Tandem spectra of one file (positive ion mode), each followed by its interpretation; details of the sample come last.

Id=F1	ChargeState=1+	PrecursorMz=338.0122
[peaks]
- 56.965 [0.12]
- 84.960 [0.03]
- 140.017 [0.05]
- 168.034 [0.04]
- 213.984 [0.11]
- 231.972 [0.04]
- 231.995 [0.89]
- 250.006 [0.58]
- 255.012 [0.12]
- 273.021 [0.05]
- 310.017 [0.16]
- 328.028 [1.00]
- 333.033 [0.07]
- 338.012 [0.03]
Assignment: Unknown. Observed at 184 s.

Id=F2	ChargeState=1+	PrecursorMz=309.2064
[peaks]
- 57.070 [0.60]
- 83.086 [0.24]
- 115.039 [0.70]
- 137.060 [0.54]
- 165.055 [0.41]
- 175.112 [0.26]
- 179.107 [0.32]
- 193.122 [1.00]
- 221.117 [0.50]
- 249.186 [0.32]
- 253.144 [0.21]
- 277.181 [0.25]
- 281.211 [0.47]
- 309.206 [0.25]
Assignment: The ion is C18H29O4+. Estimated probability 1.00. Observed at 342 s.
Peak assignments: 57.070: C4H9+; 83.086: C6H11+; 115.039: C5H7O3+; 137.060: C8H9O2+; 165.055: C9H9O3+; 175.112: C12H15O+; 179.107: C11H15O2+; 193.122: C12H17O2+; 221.117: C13H17O3+; 249.186: C16H25O2+; 253.144: C14H21O4+; 277.181: C17H25O3+; 281.211: C17H29O3+; 309.206: precursor

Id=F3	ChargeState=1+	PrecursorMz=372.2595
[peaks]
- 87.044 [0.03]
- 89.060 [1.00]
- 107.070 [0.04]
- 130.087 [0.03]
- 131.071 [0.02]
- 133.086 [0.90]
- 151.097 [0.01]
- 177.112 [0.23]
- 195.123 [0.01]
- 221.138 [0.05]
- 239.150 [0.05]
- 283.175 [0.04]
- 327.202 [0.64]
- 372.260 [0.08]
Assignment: C16H38NO8+; most likely C16H34O8 as [M+NH4]+. No structure assigned. Likely class: Organooxygen compounds. Estimated probability 0.96. Observed at 127 s.
Peak assignments: 89.060: C4H9O2+; 133.086: C6H13O3+; 177.112: C8H17O4+; 239.150: C10H23O6+; 283.175: C12H27O7+; 327.202: C14H31O8+; 372.260: precursor
Chance of each structure for C16H34O8 [M+NH4]+: CCOCCOCCOCCOCCOCCOCCOCCO: 0.20; other: 0.80

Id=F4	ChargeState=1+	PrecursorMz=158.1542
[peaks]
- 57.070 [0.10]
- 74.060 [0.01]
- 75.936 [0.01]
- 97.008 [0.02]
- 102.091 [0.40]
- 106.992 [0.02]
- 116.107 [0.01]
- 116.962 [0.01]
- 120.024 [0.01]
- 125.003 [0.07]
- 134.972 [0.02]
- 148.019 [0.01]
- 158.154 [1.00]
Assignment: C9H20NO+; most likely C9H19NO as [M+H]+. No structure assigned. Estimated probability 0.95. Observed at 271 s.
Peak assignments: 57.070: C4H9+; 102.091: C5H12NO+; 158.154: precursor

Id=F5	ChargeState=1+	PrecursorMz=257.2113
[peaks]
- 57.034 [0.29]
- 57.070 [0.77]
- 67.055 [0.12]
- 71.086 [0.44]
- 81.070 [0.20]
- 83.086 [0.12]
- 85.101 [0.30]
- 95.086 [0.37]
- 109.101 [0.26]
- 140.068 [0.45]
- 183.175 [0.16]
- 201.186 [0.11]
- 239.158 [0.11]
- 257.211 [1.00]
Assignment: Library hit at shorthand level: MG 12:0 | C15H30O4 | [M+H-H2O]+. Observed at 358 s.
Peak assignments: 57.034: C3H5O+; 57.070: C4H9+; 67.055: C5H7+; 71.086: C5H11+; 81.070: C6H9+; 83.086: C6H11+; 85.101: C6H13+; 95.086: C7H11+; 109.101: C8H13+; 183.175: C12H23O+; 201.186: C12H25O2+; 257.211: precursor

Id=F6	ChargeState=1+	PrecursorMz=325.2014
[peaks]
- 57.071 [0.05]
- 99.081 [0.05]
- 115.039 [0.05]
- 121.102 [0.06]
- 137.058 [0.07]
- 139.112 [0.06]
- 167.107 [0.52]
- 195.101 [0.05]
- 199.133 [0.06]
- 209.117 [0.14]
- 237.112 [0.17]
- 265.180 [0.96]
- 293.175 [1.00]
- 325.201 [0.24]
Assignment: C18H29O5+; most likely C18H28O5 as [M+H]+. No structure assigned. Estimated probability 0.92. Observed at 324 s.
Peak assignments: 57.071: C4H9+; 99.081: C6H11O+; 115.039: C5H7O3+; 121.102: C9H13+; 139.112: C9H15O+; 167.107: C10H15O2+; 199.133: C11H19O3+; 209.117: C12H17O3+; 237.112: C13H17O4+; 265.180: C16H25O3+; 293.175: C17H25O4+; 325.201: precursor

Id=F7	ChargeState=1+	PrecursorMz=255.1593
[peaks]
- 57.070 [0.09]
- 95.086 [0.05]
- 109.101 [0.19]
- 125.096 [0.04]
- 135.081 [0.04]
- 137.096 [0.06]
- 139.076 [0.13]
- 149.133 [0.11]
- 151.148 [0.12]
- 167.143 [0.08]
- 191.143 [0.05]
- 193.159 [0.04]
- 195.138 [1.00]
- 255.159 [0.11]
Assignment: The ion is C14H23O4+. Estimated probability 0.99. Observed at 286 s.
Peak assignments: 57.070: C4H9+; 95.086: C7H11+; 109.101: C8H13+; 125.096: C8H13O+; 135.081: C9H11O+; 137.096: C9H13O+; 139.076: C8H11O2+; 149.133: C11H17+; 151.148: C11H19+; 167.143: C11H19O+; 191.143: C13H19O+; 193.159: C13H21O+; 195.138: C12H19O2+; 255.159: precursor

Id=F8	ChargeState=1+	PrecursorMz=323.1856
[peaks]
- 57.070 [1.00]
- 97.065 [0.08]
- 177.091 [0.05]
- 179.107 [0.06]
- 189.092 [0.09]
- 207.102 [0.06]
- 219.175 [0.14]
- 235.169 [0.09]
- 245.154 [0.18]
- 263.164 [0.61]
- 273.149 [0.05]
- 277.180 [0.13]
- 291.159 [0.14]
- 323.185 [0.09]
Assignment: C18H27O5+; most likely C18H26O5 as [M+H]+. No structure assigned. Estimated probability 0.93. Observed at 321 s.
Peak assignments: 57.070: C4H9+; 97.065: C6H9O+; 177.091: C11H13O2+; 179.107: C11H15O2+; 189.092: C12H13O2+; 207.102: C12H15O3+; 219.175: C15H23O+; 235.169: C15H23O2+; 245.154: C16H21O2+; 263.164: C16H23O3+; 273.149: C17H21O3+; 277.180: C17H25O3+; 291.159: C17H23O4+; 323.185: precursor

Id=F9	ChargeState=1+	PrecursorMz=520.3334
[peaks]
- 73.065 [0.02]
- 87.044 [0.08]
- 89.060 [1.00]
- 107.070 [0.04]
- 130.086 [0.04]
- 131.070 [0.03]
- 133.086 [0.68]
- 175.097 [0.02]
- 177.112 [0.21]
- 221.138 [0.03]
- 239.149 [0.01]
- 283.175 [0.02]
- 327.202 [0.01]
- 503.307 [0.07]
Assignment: [M+NH4]+, C22H46O12, OCCOCCOCCOCCOCCOCCOCCOCCOCCOCCOCCO, undecaethylene glycol [level 2]. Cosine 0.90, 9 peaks. Observed at 169 s.
Peak assignments: 73.065: C4H9O+; 87.044: C4H7O2+; 89.060: C4H9O2+; 131.070: C6H11O3+; 133.086: C6H13O3+; 175.097: C8H15O4+; 177.112: C8H17O4+; 221.138: C10H21O5+; 503.307: C22H47O12+

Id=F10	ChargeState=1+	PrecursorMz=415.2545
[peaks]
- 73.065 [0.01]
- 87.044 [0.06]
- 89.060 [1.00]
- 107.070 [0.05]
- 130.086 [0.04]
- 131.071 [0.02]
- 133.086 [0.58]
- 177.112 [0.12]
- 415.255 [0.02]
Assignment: Best structure, with high confidence: Nonaethylene glycol, OCCOCCOCCOCCOCCOCCOCCOCCOCCO (C18H38O10, [M+H]+). Likely class: Organooxygen compounds. Estimated probability 0.92. Observed at 155 s.
Peak assignments: 87.044: C4H7O2+; 89.060: C4H9O2+; 107.070: C4H11O3+; 133.086: C6H13O3+; 177.112: C8H17O4+; 415.255: precursor
Chance of each structure for C18H38O10 [M+H]+: Nonaethylene glycol, OCCOCCOCCOCCOCCOCCOCCOCCOCCO: 0.92; other: 0.08

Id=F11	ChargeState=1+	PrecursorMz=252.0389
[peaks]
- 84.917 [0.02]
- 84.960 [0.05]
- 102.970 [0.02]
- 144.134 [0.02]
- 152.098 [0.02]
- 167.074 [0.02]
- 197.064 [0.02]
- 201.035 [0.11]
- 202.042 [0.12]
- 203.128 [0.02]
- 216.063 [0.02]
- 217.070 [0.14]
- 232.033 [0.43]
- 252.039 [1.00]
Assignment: C13H9ClF2N+; most likely C13H8ClF2N as [M+H]+. No structure assigned. Likely class: Indoles and derivatives. Estimated probability 0.93. Observed at 351 s.
Peak assignments: 201.035: C12H8ClN+•; 202.042: C12H9ClN+; 216.063: C13H8F2N+; 217.070: C13H9F2N+•; 232.033: C13H8ClFN+; 252.039: precursor
Chance of each structure for C13H8ClF2N [M+H]+: FC(F)n1c2ccccc2c2cc(Cl)ccc21 (in silico): 0.16; FC(F)n1c2ccccc2c2ccc(Cl)cc21 (in silico): 0.03; other: 0.81

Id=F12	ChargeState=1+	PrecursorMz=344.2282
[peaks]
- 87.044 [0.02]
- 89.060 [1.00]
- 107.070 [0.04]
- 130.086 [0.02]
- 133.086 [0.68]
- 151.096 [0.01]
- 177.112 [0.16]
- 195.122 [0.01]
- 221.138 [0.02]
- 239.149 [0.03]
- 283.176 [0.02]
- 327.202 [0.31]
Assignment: Best structure, with high confidence: heptaethylene glycol, OCCOCCOCCOCCOCCOCCOCCO (C14H30O8, [M+NH4]+). Estimated probability 0.96. Observed at 129 s.
Peak assignments: 89.060: C4H9O2+; 107.070: C4H11O3+; 133.086: C6H13O3+; 177.112: C8H17O4+; 327.202: C14H31O8+
Chance of each structure for C14H30O8 [M+NH4]+: heptaethylene glycol, OCCOCCOCCOCCOCCOCCOCCO: 0.96; other: 0.04

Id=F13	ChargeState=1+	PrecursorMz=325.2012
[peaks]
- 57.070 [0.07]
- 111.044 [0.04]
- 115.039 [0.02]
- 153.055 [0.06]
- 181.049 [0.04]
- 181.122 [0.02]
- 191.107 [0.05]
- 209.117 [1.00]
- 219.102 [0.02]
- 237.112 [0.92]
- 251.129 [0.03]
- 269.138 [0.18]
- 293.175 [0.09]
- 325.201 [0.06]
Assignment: C18H29O5+; most likely C18H28O5 as [M+H]+. No structure assigned. Estimated probability 0.84. Observed at 353 s.
Peak assignments: 57.070: C4H9+; 111.044: C6H7O2+; 153.055: C8H9O3+; 181.049: C9H9O4+; 191.107: C12H15O2+; 209.117: C12H17O3+; 237.112: C13H17O4+; 269.138: C14H21O5+; 293.175: C17H25O4+; 325.201: precursor

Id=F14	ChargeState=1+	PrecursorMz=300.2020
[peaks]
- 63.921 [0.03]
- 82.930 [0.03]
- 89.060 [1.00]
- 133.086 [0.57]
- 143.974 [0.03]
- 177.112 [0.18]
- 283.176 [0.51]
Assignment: Best structure, with high confidence: Hexaethylene glycol, OCCOCCOCCOCCOCCOCCO (C12H26O7, [M+NH4]+). Likely class: Organooxygen compounds. Estimated probability 0.94. Observed at 80 s.
Peak assignments: 89.060: C4H9O2+; 133.086: C6H13O3+; 283.176: C12H27O7+
Chance of each structure for C12H26O7 [M+NH4]+: Hexaethylene glycol, OCCOCCOCCOCCOCCOCCO: 0.94; other: 0.06

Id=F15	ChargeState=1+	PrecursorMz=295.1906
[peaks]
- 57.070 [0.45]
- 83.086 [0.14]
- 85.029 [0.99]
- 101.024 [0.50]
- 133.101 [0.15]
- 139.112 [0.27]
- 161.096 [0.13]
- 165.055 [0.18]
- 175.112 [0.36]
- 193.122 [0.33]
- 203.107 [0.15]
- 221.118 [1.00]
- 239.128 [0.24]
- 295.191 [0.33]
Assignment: C17H27O4+; most likely C17H26O4 as [M+H]+. No structure assigned. Estimated probability 0.87. Observed at 325 s.
Peak assignments: 57.070: C4H9+; 83.086: C6H11+; 85.029: C4H5O2+; 101.024: C4H5O3+; 133.101: C10H13+; 139.112: C9H15O+; 161.096: C11H13O+; 165.055: C9H9O3+; 175.112: C12H15O+; 193.122: C12H17O2+; 221.118: C13H17O3+; 239.128: C13H19O4+; 295.191: precursor

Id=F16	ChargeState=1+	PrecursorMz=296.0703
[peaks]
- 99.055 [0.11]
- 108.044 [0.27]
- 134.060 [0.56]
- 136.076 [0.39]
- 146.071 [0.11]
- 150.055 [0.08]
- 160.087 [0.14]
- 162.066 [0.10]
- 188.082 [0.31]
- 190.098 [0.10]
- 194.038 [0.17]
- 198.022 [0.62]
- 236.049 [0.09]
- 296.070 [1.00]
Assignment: [M+H]+ of Acetyl-sulfamethoxazole (C12H13N3O4S); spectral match. CC(=O)Nc1ccc(S(=O)(=O)Nc2cc(C)on2)cc1. Class: Benzenoids > Benzene and substituted derivatives. Observed at 201 s.
Peak assignments: 99.055: C4H7N2O+; 108.044: C6H6NO+; 134.060: C8H8NO+; 136.076: C8H10NO+; 146.071: C8H8N3+; 150.055: C8H8NO2+; 160.087: C9H10N3+; 162.066: C8H8N3O+; 188.082: C10H10N3O+; 190.098: C10H12N3O+; 194.038: C8H8N3OS+; 198.022: C8H8NO3S+; 236.049: C10H10N3O2S+; 296.070: precursor

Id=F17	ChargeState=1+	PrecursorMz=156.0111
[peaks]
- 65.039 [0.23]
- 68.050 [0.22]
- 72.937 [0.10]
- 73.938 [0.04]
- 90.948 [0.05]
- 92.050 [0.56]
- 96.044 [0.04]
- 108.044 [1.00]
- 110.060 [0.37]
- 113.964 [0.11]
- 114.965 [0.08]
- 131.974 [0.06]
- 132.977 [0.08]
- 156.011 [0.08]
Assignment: The ion is C6H6NO2S+. Likely class: Benzene and substituted derivatives. May be an in-source fragment. Estimated probability 1.00. Observed at 183 s.
Peak assignments: 65.039: C5H5+; 68.050: C4H6N+; 92.050: C6H6N+; 108.044: C6H6NO+; 113.964: C3NO2S+; 156.011: precursor

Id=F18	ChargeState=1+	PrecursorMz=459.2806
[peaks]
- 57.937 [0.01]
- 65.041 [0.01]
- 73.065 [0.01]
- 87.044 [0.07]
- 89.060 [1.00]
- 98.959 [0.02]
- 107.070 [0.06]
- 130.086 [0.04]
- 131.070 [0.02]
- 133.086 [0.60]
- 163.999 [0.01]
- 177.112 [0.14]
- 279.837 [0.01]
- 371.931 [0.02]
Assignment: Best structure, with high confidence: decaethylene glycol, OCCOCCOCCOCCOCCOCCOCCOCCOCCOCCO (C20H42O11, [M+H]+). Estimated probability 0.91. Observed at 163 s.
Peak assignments: 87.044: C4H7O2+; 89.060: C4H9O2+; 107.070: C4H11O3+; 133.086: C6H13O3+; 177.112: C8H17O4+
Chance of each structure for C20H42O11 [M+H]+: decaethylene glycol, OCCOCCOCCOCCOCCOCCOCCOCCOCCOCCO: 0.91; other: 0.09

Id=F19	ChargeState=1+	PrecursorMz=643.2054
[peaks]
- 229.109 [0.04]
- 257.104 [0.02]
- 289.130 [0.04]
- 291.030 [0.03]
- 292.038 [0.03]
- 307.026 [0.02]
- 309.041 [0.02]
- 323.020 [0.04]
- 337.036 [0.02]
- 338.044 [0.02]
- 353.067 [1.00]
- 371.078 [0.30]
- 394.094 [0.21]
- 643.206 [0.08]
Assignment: No confident match or formula. Observed at 124 s.

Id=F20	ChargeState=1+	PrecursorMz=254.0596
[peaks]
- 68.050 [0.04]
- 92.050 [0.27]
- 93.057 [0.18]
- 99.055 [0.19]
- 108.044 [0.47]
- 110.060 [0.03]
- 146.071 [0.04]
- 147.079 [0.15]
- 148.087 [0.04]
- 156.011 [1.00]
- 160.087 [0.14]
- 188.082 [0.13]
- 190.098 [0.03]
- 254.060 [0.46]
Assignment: The ion is C10H12N3O3S+. Estimated probability 1.00. Observed at 181 s.
Peak assignments: 92.050: C6H6N+; 93.057: C6H7N+•; 99.055: C4H7N2O+; 108.044: C6H6NO+; 147.079: C8H9N3+•; 156.011: C6H6NO2S+; 160.087: C9H10N3+; 188.082: C10H10N3O+; 254.060: precursor

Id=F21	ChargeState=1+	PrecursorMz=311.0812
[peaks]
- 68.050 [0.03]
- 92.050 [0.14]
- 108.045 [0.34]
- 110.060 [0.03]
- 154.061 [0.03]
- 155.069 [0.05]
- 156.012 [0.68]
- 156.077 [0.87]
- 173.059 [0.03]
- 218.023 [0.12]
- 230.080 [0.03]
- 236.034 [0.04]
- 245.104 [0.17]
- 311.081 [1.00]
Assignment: [M+H]+ of Sulfadimethoxine (C12H14N4O4S); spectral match. COc1cc(NS(=O)(=O)c2ccc(N)cc2)nc(OC)n1. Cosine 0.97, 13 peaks. Observed at 217 s.
Peak assignments: 92.050: C6H6N+; 108.045: C6H6NO+; 110.060: C6H8NO+; 154.061: C6H8N3O2+; 156.012: C6H6NO2S+; 156.077: C6H10N3O2+; 218.023: C6H8N3O4S+; 245.104: C12H13N4O2+; 311.081: precursor

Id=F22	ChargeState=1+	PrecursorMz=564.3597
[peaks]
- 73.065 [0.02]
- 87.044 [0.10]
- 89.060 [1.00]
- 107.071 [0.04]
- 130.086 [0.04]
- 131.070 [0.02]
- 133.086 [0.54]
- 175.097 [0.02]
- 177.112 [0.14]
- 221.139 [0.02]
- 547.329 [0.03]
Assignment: dodecaethylene glycol, C24H50O13, [M+NH4]+, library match (level 2). SMILES OCCOCCOCCOCCOCCOCCOCCOCCOCCOCCOCCOCCO. (Organooxygen compounds). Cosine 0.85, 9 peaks. Observed at 173 s.
Peak assignments: 73.065: C4H9O+; 87.044: C4H7O2+; 89.060: C4H9O2+; 131.070: C6H11O3+; 133.086: C6H13O3+; 175.097: C8H15O4+; 177.112: C8H17O4+; 221.139: C10H21O5+

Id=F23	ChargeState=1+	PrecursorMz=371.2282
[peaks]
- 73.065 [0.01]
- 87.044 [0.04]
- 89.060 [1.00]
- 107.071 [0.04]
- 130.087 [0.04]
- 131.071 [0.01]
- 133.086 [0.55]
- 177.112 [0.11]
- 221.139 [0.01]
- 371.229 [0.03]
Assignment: The ion is C16H35O9+. Likely class: Organooxygen compounds. Estimated probability 0.99. Observed at 145 s.
Peak assignments: 89.060: C4H9O2+; 107.071: C4H11O3+; 133.086: C6H13O3+; 177.112: C8H17O4+; 371.229: precursor

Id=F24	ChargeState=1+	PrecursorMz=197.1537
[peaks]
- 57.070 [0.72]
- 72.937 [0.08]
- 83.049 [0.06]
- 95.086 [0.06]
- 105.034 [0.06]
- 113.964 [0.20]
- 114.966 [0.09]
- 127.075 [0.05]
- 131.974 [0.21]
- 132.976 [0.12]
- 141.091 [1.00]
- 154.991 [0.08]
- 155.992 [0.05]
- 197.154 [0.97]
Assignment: C12H21O2+; most likely C12H20O2 as [M+H]+. No structure assigned. Estimated probability 0.95. Observed at 336 s.
Peak assignments: 57.070: C4H9+; 83.049: C5H7O+; 95.086: C7H11+; 127.075: C7H11O2+; 141.091: C8H13O2+; 197.154: precursor
Chance of each structure for C12H20O2 [M+H]+: 2-tert-butyl-5,5-dimethylcyclohexane-1,3-dione, CC1(C)CC(=O)C(C(C)(C)C)C(=O)C1: 0.44; 5,5-dimethyl-3-(2-methylpropoxy)cyclohex-2-en-1-one, CC(C)COC1=CC(=O)CC(C)(C)C1: 0.06; other: 0.50

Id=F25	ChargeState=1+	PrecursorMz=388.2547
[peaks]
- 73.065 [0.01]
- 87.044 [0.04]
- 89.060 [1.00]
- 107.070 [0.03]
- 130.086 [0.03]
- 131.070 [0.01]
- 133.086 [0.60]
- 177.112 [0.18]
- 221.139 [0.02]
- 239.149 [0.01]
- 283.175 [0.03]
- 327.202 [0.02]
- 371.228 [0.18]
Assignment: Best structure, with high confidence: Octaethylene glycol, OCCOCCOCCOCCOCCOCCOCCOCCO (C16H34O9, [M+NH4]+). Likely class: Organooxygen compounds. Estimated probability 0.90. Observed at 144 s.
Peak assignments: 89.060: C4H9O2+; 133.086: C6H13O3+; 177.112: C8H17O4+; 371.228: C16H35O9+
Chance of each structure for C16H34O9 [M+NH4]+: Octaethylene glycol, OCCOCCOCCOCCOCCOCCOCCOCCO: 0.90; other: 0.10

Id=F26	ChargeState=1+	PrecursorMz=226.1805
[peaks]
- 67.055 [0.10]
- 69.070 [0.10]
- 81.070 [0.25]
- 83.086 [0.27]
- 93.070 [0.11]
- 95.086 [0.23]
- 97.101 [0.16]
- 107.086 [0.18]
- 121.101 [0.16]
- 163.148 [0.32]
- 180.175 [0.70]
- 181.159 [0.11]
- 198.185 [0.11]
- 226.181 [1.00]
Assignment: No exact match. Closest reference: FA 13:1;O2 ([M+H-H2O]+ 227.1642), shifted by -0.9840 (+HN -O). Ion formula C13H24NO2+. Probably O replaced by NH (such as acid to amide); the site is not known. The scaffold is a hypothesis. Observed at 258 s.
Peak assignments: 67.055: C5H7+; 69.070: C5H9+; 81.070: C6H9+; 83.086: C6H11+; 93.070: C7H9+; 95.086: C7H11+; 97.101: C7H13+; 107.086: C8H11+; 121.101: C9H13+; 163.148: C12H19+; 180.175: C12H22N+; 181.159: C12H21O+; 226.181: precursor

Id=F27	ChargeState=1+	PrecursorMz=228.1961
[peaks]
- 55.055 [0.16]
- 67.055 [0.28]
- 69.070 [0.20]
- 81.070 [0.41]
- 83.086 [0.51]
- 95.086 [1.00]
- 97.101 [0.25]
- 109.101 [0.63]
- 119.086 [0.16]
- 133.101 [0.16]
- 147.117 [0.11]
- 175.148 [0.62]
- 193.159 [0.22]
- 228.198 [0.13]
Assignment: The ion is C13H26NO2+. Likely class: Fatty Acyls. Estimated probability 1.00. Observed at 275 s.
Peak assignments: 55.055: C4H7+; 67.055: C5H7+; 69.070: C5H9+; 81.070: C6H9+; 83.086: C6H11+; 95.086: C7H11+; 97.101: C7H13+; 109.101: C8H13+; 119.086: C9H11+; 133.101: C10H13+; 147.117: C11H15+; 175.148: C13H19+; 193.159: C13H21O+; 228.198: precursor

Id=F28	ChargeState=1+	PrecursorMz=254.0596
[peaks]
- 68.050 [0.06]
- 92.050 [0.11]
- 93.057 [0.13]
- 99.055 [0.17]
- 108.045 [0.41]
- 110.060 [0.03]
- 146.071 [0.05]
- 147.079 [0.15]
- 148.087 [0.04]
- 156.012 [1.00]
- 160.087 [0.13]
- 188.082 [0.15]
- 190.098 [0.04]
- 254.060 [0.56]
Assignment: C10H12N3O3S+; most likely C10H11N3O3S as [M+H]+. No structure assigned. Likely class: Benzene and substituted derivatives. Estimated probability 1.00. Observed at 202 s.
Peak assignments: 68.050: C4H6N+; 92.050: C6H6N+; 93.057: C6H7N+•; 99.055: C4H7N2O+; 108.045: C6H6NO+; 146.071: C8H8N3+; 147.079: C8H9N3+•; 156.012: C6H6NO2S+; 160.087: C9H10N3+; 188.082: C10H10N3O+; 254.060: precursor

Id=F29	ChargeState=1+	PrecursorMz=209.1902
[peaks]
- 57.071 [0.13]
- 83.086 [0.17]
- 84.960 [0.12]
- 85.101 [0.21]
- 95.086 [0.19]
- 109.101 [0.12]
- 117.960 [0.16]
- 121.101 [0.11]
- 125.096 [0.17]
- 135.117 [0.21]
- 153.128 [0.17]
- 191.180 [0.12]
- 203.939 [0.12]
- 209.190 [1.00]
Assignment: The ion is C14H25O+. Estimated probability 1.00. Observed at 318 s.
Peak assignments: 57.071: C4H9+; 83.086: C6H11+; 85.101: C6H13+; 95.086: C7H11+; 109.101: C8H13+; 121.101: C9H13+; 125.096: C8H13O+; 135.117: C10H15+; 153.128: C10H17O+; 191.180: C14H23+; 209.190: precursor

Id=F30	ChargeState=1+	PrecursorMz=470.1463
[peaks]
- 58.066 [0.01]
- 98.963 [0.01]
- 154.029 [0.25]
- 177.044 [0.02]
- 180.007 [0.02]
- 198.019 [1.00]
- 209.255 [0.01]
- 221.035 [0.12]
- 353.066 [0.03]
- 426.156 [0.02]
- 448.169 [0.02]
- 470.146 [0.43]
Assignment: Unassigned. Observed at 123 s.

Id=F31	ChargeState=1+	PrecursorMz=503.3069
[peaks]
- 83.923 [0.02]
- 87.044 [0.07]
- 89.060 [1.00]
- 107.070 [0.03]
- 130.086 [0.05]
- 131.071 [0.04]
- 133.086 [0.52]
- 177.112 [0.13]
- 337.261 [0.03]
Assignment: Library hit: undecaethylene glycol; C22H46O12; [M+H]+; OCCOCCOCCOCCOCCOCCOCCOCCOCCOCCOCCO. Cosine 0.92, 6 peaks. Observed at 170 s.
Peak assignments: 87.044: C4H7O2+; 89.060: C4H9O2+; 107.070: C4H11O3+; 131.071: C6H11O3+; 133.086: C6H13O3+; 177.112: C8H17O4+

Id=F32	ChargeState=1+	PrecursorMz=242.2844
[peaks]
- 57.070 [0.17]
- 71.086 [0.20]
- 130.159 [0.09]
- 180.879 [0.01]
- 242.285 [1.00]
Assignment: The ion is C16H36N+. Likely class: Organonitrogen compounds. Estimated probability 1.00. Observed at 313 s.
Peak assignments: 57.070: C4H9+; 71.086: C5H11+; 130.159: C8H20N+; 242.285: precursor

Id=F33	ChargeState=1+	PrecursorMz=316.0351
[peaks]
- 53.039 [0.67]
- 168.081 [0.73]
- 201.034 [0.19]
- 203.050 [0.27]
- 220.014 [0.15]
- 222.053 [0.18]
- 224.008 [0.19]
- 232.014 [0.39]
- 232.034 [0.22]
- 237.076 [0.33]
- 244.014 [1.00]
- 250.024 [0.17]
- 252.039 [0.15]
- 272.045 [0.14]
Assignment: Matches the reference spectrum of Efavirenz. Formula C14H9ClF3NO2, ion [M+H]+, structure O=C1Nc2ccc(Cl)cc2C(C#CC2CC2)(C(F)(F)F)O1. (Organoheterocyclic compounds / Benzoxazines). Observed at 350 s.
Peak assignments: 53.039: C4H5+; 168.081: C12H10N+; 220.014: C9H6ClF3N+; 222.053: C12H7F3N+; 232.014: C10H6ClF3N+; 237.076: C13H10F3N+•; 244.014: C11H6ClF3N+; 252.039: C13H9ClF2N+; 272.045: C13H10ClF3N+

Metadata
Species: Homo sapiens
Instrument: Q Exactive
Preparation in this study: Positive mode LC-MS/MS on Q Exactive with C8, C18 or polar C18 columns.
Study design: Plasma and cerebrospinal fluid from people with HIV-associated neurocognitive disorder were analysed on a Q Exactive with three different LC columns (C8, C18, polar C18). The design is a column comparison test rather than a biological comparison.
Method: positive mode, C8 column, Q Exactive
Data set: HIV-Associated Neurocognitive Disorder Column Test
Keywords: HIV, plasma, CSF, C18, C18 polar
